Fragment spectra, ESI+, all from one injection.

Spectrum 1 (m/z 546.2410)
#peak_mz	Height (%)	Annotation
332.1454	100.0
235.0916	14.9	C8H15N2O6+
187.1084	14.8	C8H15N2O3+
333.1489	13.1
546.2427	12.7	C22H36N5O11+ (precursor)
185.0914	11.7	C8H13N2O3+
157.0970	10.9	C7H13N2O2+
203.1044	10.1
245.0749	5.2	C9H13N2O6+
142.0879	4.9
148.0591	4.5	C5H10NO4+
Annotation?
Likely formula C22H35N5O11 ([M+H]+, ion C22H36N5O11+). Class: Polypeptides. Observed at 3.0 min.
Ranked candidates for C22H35N5O11 [M+H]+: CC(C)C(NC(=O)C(N)CC(=O)O)C(=O)N1CCCC1C(=O)NC(CO)C(=O)NC(CCC(=O)O)C(=O)O (in silico) 22%; not listed 78%

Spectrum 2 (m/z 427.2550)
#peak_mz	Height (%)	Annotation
217.1186	100.0	C9H17N2O4+
427.2553	97.8	C20H35N4O6+ (precursor)
314.1712	70.5
211.1445	61.2	C11H19N2O2+
183.1492	31.9	C10H19N2O+
126.0565	16.1
218.1224	12.4
315.1710	11.6	C18H23N2O3+
212.1462	10.5
213.1263	9.1	C15H17O+
260.1212	8.9	C10H18N3O5+
308.1937	8.5
342.1746	7.9
330.1695	6.7	C19H24NO4+ (CH11N3O2 lost)
98.0593	6.5	C5H8NO+
312.1544	6.3	C14H22N3O5+
309.2033	5.6
155.1178	5.3	C8H15N2O+
183.1109	5.2	C9H15N2O2+
184.1499	4.9
Annotation?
Likely formula C20H34N4O6 ([M+H]+, ion C20H35N4O6+). Observed at 3.1 min.
Ranked candidates for C20H34N4O6 [M+H]+: CCC(C)C(N)C(=O)N1CCCC1C(=O)N1CCCC1C(=O)NC(C(=O)O)C(C)O (in silico) 8%; CC(C)CC(N)C(=O)N1CCCC1C(=O)N1CCCC1C(=O)NC(C(=O)O)C(C)O (in silico) 5%; not listed 87%

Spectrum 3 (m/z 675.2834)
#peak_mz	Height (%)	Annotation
332.1457	100.0
675.2822	76.0	C27H43N6O14+ (precursor)
235.0922	41.3
185.0918	23.9	C8H13N2O3+
245.0766	19.6
217.0810	19.3
333.1488	17.5
227.0668	13.3
157.0965	13.0	C7H13N2O2+
199.0730	7.4
181.0611	5.5	C8H9N2O3+
246.0802	5.2
657.2682	4.5	C27H41N6O13+ (H2O lost)
322.1129	4.3
What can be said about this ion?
Likely formula C27H42N6O14 ([M+H]+, ion C27H43N6O14+). Class: Polypeptides. Observed at 3.2 min.

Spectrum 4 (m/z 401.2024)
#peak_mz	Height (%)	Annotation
286.1400	100.0	C12H20N3O5+
159.0752	57.2	C6H11N2O3+
187.0705	51.0	C7H11N2O4+
241.1160	34.3
116.0702	26.3	C5H10NO2+
173.0919	20.0	C7H13N2O3+
215.1372	19.2	C10H19N2O3+
287.1432	15.4
401.1989	14.6	C17H29N4O7+ (precursor)
258.1428	12.3	C11H20N3O4+
156.0762	6.8	C6H10N3O2+
201.1225	6.6	C9H17N2O3+
242.1214	6.0
160.0759	6.0
394.1894	5.4
129.1027	5.2	C6H13N2O+
188.0703	5.0	C11H10NO2+
285.1505	4.8
288.1587	4.4
174.0911	4.3	C11H12NO+
Best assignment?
Likely formula C17H28N4O7 ([M+H]+, ion C17H29N4O7+). Class: Carboxylic acids and derivatives. Observed at 3.2 min.

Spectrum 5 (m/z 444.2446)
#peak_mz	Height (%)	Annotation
244.1266	100.0
147.0762	19.5	C5H11N2O3+
444.2449	14.2	C19H34N5O7+ (precursor)
245.1313	9.1
442.2472	8.4
326.1686	8.0
227.1017	7.5	C10H15N2O4+
214.1290	6.8	C8H16N5O2+
251.1383	5.8	C13H19N2O3+
298.1705	5.1	C9H24N5O6+
427.2112	5.1
173.1261	5.0
167.0776	4.8
203.0975	4.8
What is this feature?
Likely formula C19H33N5O7 ([M+H]+, ion C19H34N5O7+). Observed at 3.2 min.
Ranked candidates for C19H33N5O7 [M+H]+: CCC(C)C(NC(=O)C(N)CO)C(=O)N1CCCC1C(=O)NC(CCC(N)=O)C(=O)O (in silico) 13%; CC(C)CC(NC(=O)C(N)CO)C(=O)N1CCCC1C(=O)NC(CCC(N)=O)C(=O)O (in silico) 6%; not listed 81%

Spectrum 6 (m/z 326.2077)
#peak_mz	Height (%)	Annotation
213.1231	100.0	C10H17N2O3+
211.1430	48.3	C11H19N2O2+
326.2065	44.5	C16H28N3O4+ (precursor)
183.1490	12.7	C10H19N2O+
214.1257	12.1
116.0725	11.5
129.1021	4.3	C6H13N2O+
215.1359	4.3
98.0613	4.1	C5H8NO+
Which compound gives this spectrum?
Likely formula C16H27N3O4 ([M+H]+, ion C16H28N3O4+). Class: Polypeptides. Observed at 3.2 min.
Ranked candidates for C16H27N3O4 [M+H]+: Ile-Pro-Pro, CCC(C)C(N)C(=O)N1CCCC1C(=O)N1CCCC1C(=O)O 47%; Leu-Pro-Pro, CC(C)CC(N)C(=O)N1CCCC1C(=O)N1CCCC1C(=O)O 32%; not listed 21%

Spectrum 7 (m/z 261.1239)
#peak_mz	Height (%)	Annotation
261.1240	100.0	C14H17N2O3+ (precursor)
107.0485	22.9	C7H7O+ hydroxybenzyl
136.0760	21.0	C8H10NO+ tyrosine immonium
154.0731	17.7
155.0804	9.5	C7H11N2O2+ (*C1NC(=O)C2CCCN2C1=O)
233.1265	7.9	C13H17N2O2+ (CO lost)
113.0719	7.8	C5H9N2O+
147.0423	5.1	C9H7O2+
98.0598	4.9	C5H8NO+
119.0473	3.8	C8H7O+
153.0658	3.3	C7H9N2O2+ (*C1NC(=O)C2CCCN2C1=O)
91.0518	3.2
188.1100	3.1
186.0909	2.7
108.0509	2.5
What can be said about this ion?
Level 2: cyclo(tyrosyl-prolyl) | C14H16N2O3 | [M+H]+ | O=C1NC(Cc2ccc(O)cc2)C(=O)N2CCCC12. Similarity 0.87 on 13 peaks. Observed at 3.2 min.

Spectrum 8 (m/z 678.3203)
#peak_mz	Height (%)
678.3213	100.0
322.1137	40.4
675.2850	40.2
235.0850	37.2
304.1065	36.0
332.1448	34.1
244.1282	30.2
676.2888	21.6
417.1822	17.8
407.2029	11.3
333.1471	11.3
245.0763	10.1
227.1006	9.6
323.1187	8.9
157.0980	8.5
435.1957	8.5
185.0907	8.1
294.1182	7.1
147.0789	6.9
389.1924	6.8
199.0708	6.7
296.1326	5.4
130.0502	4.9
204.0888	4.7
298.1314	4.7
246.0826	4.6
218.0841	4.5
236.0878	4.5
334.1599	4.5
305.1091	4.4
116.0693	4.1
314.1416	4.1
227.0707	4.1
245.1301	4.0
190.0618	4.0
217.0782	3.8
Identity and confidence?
Unknown. Observed at 3.2 min.

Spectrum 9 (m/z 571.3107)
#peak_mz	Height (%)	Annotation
230.1137	100.0	C9H16N3O4+
215.1387	31.0	C10H19N2O3+
571.3084	23.3	C25H43N6O9+ (precursor)
231.1158	11.8
213.0866	8.1
342.2020	7.2
243.1333	6.3
329.1823	5.9
197.1289	5.0	C10H17N2O2+
Which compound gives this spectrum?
Likely formula C25H42N6O9 ([M+H]+, ion C25H43N6O9+). Observed at 3.4 min.
Ranked candidates for C25H42N6O9 [M+H]+: CCC(C)C(NC(=O)C(N)CCC(=O)O)C(=O)NC(C(=O)N1CCCC1C(=O)NC(CC(N)=O)C(=O)O)C(C)C 49%; not listed 51%

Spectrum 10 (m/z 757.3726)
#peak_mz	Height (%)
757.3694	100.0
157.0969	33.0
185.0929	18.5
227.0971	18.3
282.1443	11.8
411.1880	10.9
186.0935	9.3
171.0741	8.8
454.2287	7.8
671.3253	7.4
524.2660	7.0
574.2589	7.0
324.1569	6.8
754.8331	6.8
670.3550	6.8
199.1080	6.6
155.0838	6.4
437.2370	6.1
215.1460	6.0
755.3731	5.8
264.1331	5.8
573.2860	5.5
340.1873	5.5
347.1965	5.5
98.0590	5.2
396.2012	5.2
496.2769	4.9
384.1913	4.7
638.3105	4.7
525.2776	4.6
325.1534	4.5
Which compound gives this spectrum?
No annotation. Observed at 3.4 min.

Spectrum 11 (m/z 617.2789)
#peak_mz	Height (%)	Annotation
274.1407	100.0
617.2781	20.7	C25H41N6O12+ (precursor)
155.0809	16.5	C7H11N2O2+
275.1427	13.3
256.1292	12.7	C11H18N3O4+
159.0757	7.5	C6H11N2O3+
599.2642	6.3	C25H39N6O11+ (H2O lost)
203.0659	5.7
185.0556	5.0
127.0873	4.4	C6H11N2O+
231.0607	4.4
441.1982	4.2
Annotation?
Likely formula C25H40N6O12 ([M+H]+, ion C25H41N6O12+). Class: Polypeptides. Observed at 3.4 min.

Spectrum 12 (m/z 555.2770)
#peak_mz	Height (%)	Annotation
327.1667	100.0
555.2774	33.3	C24H39N6O9+ (precursor)
212.1023	29.6	C9H14N3O3+
328.1683	22.2
184.1071	18.2	C8H14N3O2+
201.1213	15.0
196.0599	12.7
213.0920	8.9
230.1132	8.9	C9H16N3O4+
167.0818	8.8	C8H11N2O2+
195.0736	8.2
116.0732	5.8
441.2082	5.7
440.2126	5.3	C19H30N5O7+
197.0583	5.2
329.1734	4.7
168.0831	4.7
229.1203	4.6
310.1375	4.4
458.2188	4.1	C19H32N5O8+ (C5H7NO lost)
326.1709	4.1
125.0719	4.0	C6H9N2O+
Best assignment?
Likely formula C24H38N6O9 ([M+H]+, ion C24H39N6O9+). Class: Polypeptides. Observed at 3.4 min.
Ranked candidates for C24H38N6O9 [M+H]+: CCC(C)C(NC(=O)C(N)CC(=O)O)C(=O)N1CCCC1C(=O)NC(CC(N)=O)C(=O)N1CCCC1C(=O)O (in silico) 7%; CC(C)CC(NC(=O)C(N)CC(=O)O)C(=O)N1CCCC1C(=O)NC(CC(N)=O)C(=O)N1CCCC1C(=O)O (in silico) 3%; not listed 90%

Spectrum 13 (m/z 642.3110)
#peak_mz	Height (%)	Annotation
327.1659	100.0
642.3067	69.7	C27H44N7O11+ (precursor)
212.1015	57.2	C9H14N3O3+
184.1080	27.0	C8H14N3O2+
230.1137	22.0
527.2418	16.9
167.0805	15.3	C8H11N2O2+
328.1651	14.1	C18H22N3O3+
213.0923	13.1
203.0661	10.7
639.2575	10.0
440.2455	9.0
116.0704	8.6	C5H10NO2+
456.2406	8.6
310.1428	8.1
625.2861	7.2	C27H41N6O11+ (NH3 lost)
187.1066	7.2	C8H15N2O3+
640.2686	7.0
185.1079	6.8	C12H13N2+
252.1175	6.6
196.0585	6.6
268.1314	6.6
157.0589	5.8
316.1478	5.8
143.0783	5.7
270.1436	5.6
414.2115	5.3
125.0686	5.2
227.0981	5.0	C5H15N4O6+
265.1194	4.7
640.7270	4.7
288.1632	4.5
195.0771	4.4	C9H11N2O3+
329.1634	4.3
229.1514	4.2
Identity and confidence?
Likely formula C27H43N7O11 ([M+H]+, ion C27H44N7O11+). Class: Polypeptides. Observed at 3.5 min.

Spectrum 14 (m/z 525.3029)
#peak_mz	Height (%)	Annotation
525.3037	100.0	C24H41N6O7+ (precursor)
155.0817	40.9	C7H11N2O2+
127.0857	24.9	C6H11N2O+
215.1383	21.1	C10H19N2O3+
244.1294	10.3	C10H18N3O4+
263.1398	10.2
272.1600	8.4	C12H22N3O4+
171.0776	8.3	C7H11N2O3+
254.1497	8.3	C12H20N3O3+
408.2133	7.9	C20H30N3O6+
116.0694	7.4	C5H10NO2+
264.1389	7.0	C18H18NO+
311.1725	6.5	C14H23N4O4+
120.0783	5.9
236.1371	5.9
226.1527	4.8
212.1033	4.8	C9H14N3O3+
209.1262	4.6
181.1322	4.5	C10H17N2O+
213.1252	4.3
197.1309	4.3	C15H17+
371.2282	3.8
314.1773	3.6
216.1396	3.5
285.1237	3.5
440.2401	3.3	C21H34N3O7+ (C3H7N3 lost)
Which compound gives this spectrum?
Likely formula C24H40N6O7 ([M+H]+, ion C24H41N6O7+). Class: Polypeptides. Observed at 3.6 min.
Ranked candidates for C24H40N6O7 [M+H]+: CC(C)C(NC(=O)C1CCCN1C(=O)CNC(=O)C(NC(=O)C1CCCN1C(=O)CN)C(C)C)C(=O)O (in silico) 21%; not listed 79%

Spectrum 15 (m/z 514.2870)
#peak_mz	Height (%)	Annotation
514.2864	100.0	C23H40N5O8+ (precursor)
155.0810	20.4	C7H11N2O2+
284.1237	12.9	C12H18N3O5+
187.0720	9.8	C7H11N2O4+
197.1283	7.8	C10H17N2O2+
415.2203	7.1
256.1259	6.8
243.1315	6.2
169.1303	4.8
244.1417	4.6
127.0869	4.5	C6H11N2O+
302.1312	4.5
156.0813	3.8	C11H10N+
383.1888	3.5	C17H27N4O6+
159.0767	3.3	C6H11N2O3+
416.2126	3.3
132.1027	3.3	C6H14NO2+
318.1519	3.2	C14H24NO7+
128.0852	2.8
285.1245	2.8
102.0515	2.6
151.0930	2.6
170.1375	2.1
384.2039	1.9
254.1530	1.9	C17H20NO+
Annotation?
Likely formula C23H39N5O8 ([M+H]+, ion C23H40N5O8+). Observed at 3.6 min.

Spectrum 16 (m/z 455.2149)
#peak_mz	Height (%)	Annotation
229.1179	100.0	C10H17N2O4+
181.0950	57.0	C9H13N2O2+
247.1288	55.1	C10H19N2O5+
209.0927	49.6	C10H13N2O3+
338.1320	41.4	C15H20N3O6+
183.1112	36.7	C9H15N2O2+
455.2132	34.8	C20H31N4O8+ (precursor)
102.0547	22.6	C4H8NO2+
409.2052	21.4	C19H29N4O6+ (CH2O2 lost)
437.2079	17.3
230.1201	11.0
201.1225	10.2	C9H17N2O3+
182.0999	9.8
410.2108	9.6
210.0943	7.8
118.0845	7.4
310.1411	7.1
184.1162	6.7
419.1967	5.6
438.2081	4.8
207.0960	4.7	C7H15N2O5+
231.1237	4.2
339.1348	4.2
211.1083	4.1	C10H15N2O3+
191.0773	4.0	C5H11N4O4+
244.1232	4.0
Best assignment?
The ion is C20H31N4O8+. Observed at 3.6 min.

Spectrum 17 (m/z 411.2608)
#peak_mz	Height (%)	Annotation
215.1388	100.0	C10H19N2O3+
411.2607	88.4	C20H35N4O5+ (precursor)
298.1770	50.6
153.1012	41.3	C8H13N2O+
197.1277	25.2	C10H17N2O2+
169.1338	24.2	C9H17N2O+
216.1427	16.2
365.2536	14.0	C19H33N4O3+ (CH2O2 lost)
294.1791	13.3	C15H24N3O3+
393.2431	12.6
181.0983	12.4	C9H13N2O2+
141.1401	12.0
112.1095	11.6
299.1770	9.9	C18H23N2O2+
154.1082	8.3
195.1126	7.1	C10H15N2O2+
139.1211	6.5	C8H15N2+
365.1524	5.5
Best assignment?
Likely formula C20H34N4O5 ([M+H]+, ion C20H35N4O5+). Observed at 3.7 min.

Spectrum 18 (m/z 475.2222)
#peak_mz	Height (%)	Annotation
229.1547	100.0	C11H21N2O3+
230.1554	22.1
171.0774	17.3	C7H11N2O3+
219.0778	14.7
247.0735	13.7
153.0633	9.6
203.0788	6.1
159.0551	5.6	C9H7N2O+
183.1486	5.4	C10H19N2O+
231.1578	5.4
219.1053	5.2	C10H19O3S+
172.0737	5.1
346.1434	5.1
344.1316	4.8	C19H22NO3S+
457.2070	4.8	C20H33N4O6S+ (H2O lost)
159.0914	4.5	C10H11N2+
475.2253	4.5	C20H35N4O7S+ (precursor)
459.2734	4.3
Annotation?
Likely formula C20H34N4O7S ([M+H]+, ion C20H35N4O7S+). Observed at 3.9 min.
Ranked candidates for C20H34N4O7S [M+H]+: CCC(C)C(NC(=O)C1CCCN1C(=O)C(CCSC)NC(=O)C(N)CC(=O)O)C(=O)O (in silico) 12%; CSCCC(NC(=O)C(N)CC(=O)O)C(=O)N1CCCC1C(=O)NC(CC(C)C)C(=O)O (in silico) 4%; not listed 84%

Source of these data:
Study organism: Mus musculus
Instrument: maXis 4G
Study design: A small example dataset for GNPS molecular networking combining metabolite extracts from diseased human lung tissue and from microbial isolates. It focuses on visualizing quinolone metabolites. No controlled intervention is designed.
Material: microbial isolate extract
Project: Subset of metabolome from diseased human lung for protocol example
Tags: diseased human lung metabolome
